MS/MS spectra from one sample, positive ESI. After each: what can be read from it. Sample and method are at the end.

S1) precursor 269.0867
above 50% of base peak: 137.044 [C5H5N4O+ (C5H8O4 lost)]
20-50%: 136.061
5-20%: 244.987; 152.058; 267.153; 138.045; 208.967; 226.972; 252.119; 229.036
below 5%: 123.045; 125.135; 182.050; 236.154; 245.988; 129.104; 251.002; 126.032; 133.046; 196.100; 247.054; 150.016; 244.937; 226.149
Annotation?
Likely formula C10H12N4O5 ([M+H]+, ion C10H13N4O5+). Estimated probability 0.95. It comes off at 0.7 min.
Ranked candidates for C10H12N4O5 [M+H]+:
Allopurinol riboside, OCC1OC(n2ncc3c(O)ncnc32)C(O)C1O (0.26)
something else (0.74)

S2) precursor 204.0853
above 50% of base peak: 186.074 [C8H12NO4+ (H2O lost)]; 204.085 [precursor]; 144.064 [C6H10NO3+ (C2H4O2 lost)]; 126.055 [C6H8NO2+ (C2H6O3 lost)]
20-50%: 157.131; 132.101 [C6H14NO2+ (C2O3 lost)]
5-20%: 168.066 [C8H10NO3+ (2 H2O lost)]; 116.071 [C5H10NO2+ (C3H4O3 lost)]; 97.028 [C5H5O2+ (C3H9NO3 lost)]; 119.915; 86.096 [C5H12N+ (C3H2O5 lost)]; 197.101; 105.030; 186.113; 198.774; 81.074; 138.016 [C6H4NO3+ (C2H10O2 lost)]; 196.106; 138.053 [C7H8NO2+ (CH6O3 lost)]; 182.028; 130.094; 137.989; 200.095; 161.072; 158.081 [C7H12NO3+ (CH2O2 lost)]; 111.083; 145.066; 159.059
Which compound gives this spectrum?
Ion formula C8H14NO5+; adduct and structure open. May be an in-source fragment. Estimated probability 0.98. It comes off at 1.6 min.

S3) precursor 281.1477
above 50% of base peak: 136.074 [C8H10NO+ (C6H11NO3 lost)]; 281.148 [precursor]
5-20%: 137.078; 119.047; 149.015; 120.079; 156.076; 118.084
below 5%: 121.064 [C8H9O+ (C6H12N2O3 lost)]; 98.063; 264.115; 91.054 [C7H7+ (C7H14N2O4 lost)]; 116.068
What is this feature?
Likely formula C14H20N2O4 ([M+H]+, ion C14H21N2O4+). Estimated probability 0.96. It comes off at 1.8 min.
Ranked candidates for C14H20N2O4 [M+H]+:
Tyrosyl-Valine, CC(C)C(NC(=O)C(N)Cc1ccc(O)cc1)C(=O)O (0.30)
CC(=O)C(NC(=O)C(N)Cc1ccc(O)cc1)C(C)O (0.06)
something else (0.64)

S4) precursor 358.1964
above 50% of base peak: 358.195 [precursor]
20-50%: 243.133 [C11H19N2O4+ (C5H9NO2 lost)]
5-20%: 116.069 [C5H10NO2+]; 226.104 [C11H16NO4+ (C5H12N2O2 lost)]; 215.139 [C10H19N2O3+ (C6H9NO3 lost)]; 227.100 [C10H15N2O4+ (C6H13NO2 lost)]; 114.090 [C6H12NO+]; 244.135; 225.121 [C11H17N2O3+ (C5H11NO3 lost)]
below 5%: 187.105; 356.179; 86.097 [C5H12N+]; 129.099; 130.049 [C5H8NO3+]; 175.120; 242.152; 348.164; 197.127 [C10H17N2O2+ (C6H11NO4 lost)]; 207.113 [C11H15N2O2+ (C5H13NO4 lost)]; 246.132 [C11H20NO5+ (C5H8N2O lost)]; 213.116; 312.102; 343.161; 216.122 [C10H18NO4+ (C6H10N2O2 lost)]; 338.156; 274.132; 350.188; 102.055 [C4H8NO2+]
What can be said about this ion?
Likely formula C16H27N3O6 ([M+H]+, ion C16H28N3O6+). Estimated probability 0.94. It comes off at 1.8 min.
Ranked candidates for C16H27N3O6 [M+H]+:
NCCCCCC(=O)NC(CCC(=O)O)C(=O)N1CCCC1C(=O)O (in silico) (0.17)
something else (0.83)

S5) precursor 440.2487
above 50% of base peak: 440.249 [precursor]
20-50%: 212.103
5-20%: 325.185 [C15H25N4O4+ (C5H9NO2 lost)]; 230.114; 196.062; 87.056 [C3H7N2O+]; 213.085 [C9H13N2O4+]; 213.120; 211.142 [C11H19N2O2+]; 327.159; 183.147; 326.174; 184.111 [C13H14N+]; 227.100 [C10H15N2O4+]; 136.076 [C8H10NO+]; 423.215; 195.075 [C9H11N2O3+]; 310.140
below 5%: 181.129 [C5H17N4O3+]; 167.079; 86.096 [C5H12N+]; 297.192 [C14H25N4O3+ (C6H9NO3 lost)]; 328.175; 244.127 [C10H18N3O4+ (C10H16N2O2 lost)]; 116.069; 171.076 [C7H11N2O3+]; 199.140; 310.180
Best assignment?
Likely formula C20H33N5O6 ([M+H]+, ion C20H34N5O6+). Estimated probability 0.97. It comes off at 2.0 min.

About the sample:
Organism: Mus musculus
Acquired on: maXis
Study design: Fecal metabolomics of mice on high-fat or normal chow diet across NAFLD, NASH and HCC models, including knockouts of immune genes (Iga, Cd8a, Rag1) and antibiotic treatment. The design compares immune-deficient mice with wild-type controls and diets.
Sample metadata: treatment: high-fat diet; time: 6 months; health: obese only; material: feces; strain: C57Bl/6; genotype: wild type; extract: ethanol-water (9:1); method: reverse phase C18, ESI positive, maXis Impact HD; antibiotics: none
Study: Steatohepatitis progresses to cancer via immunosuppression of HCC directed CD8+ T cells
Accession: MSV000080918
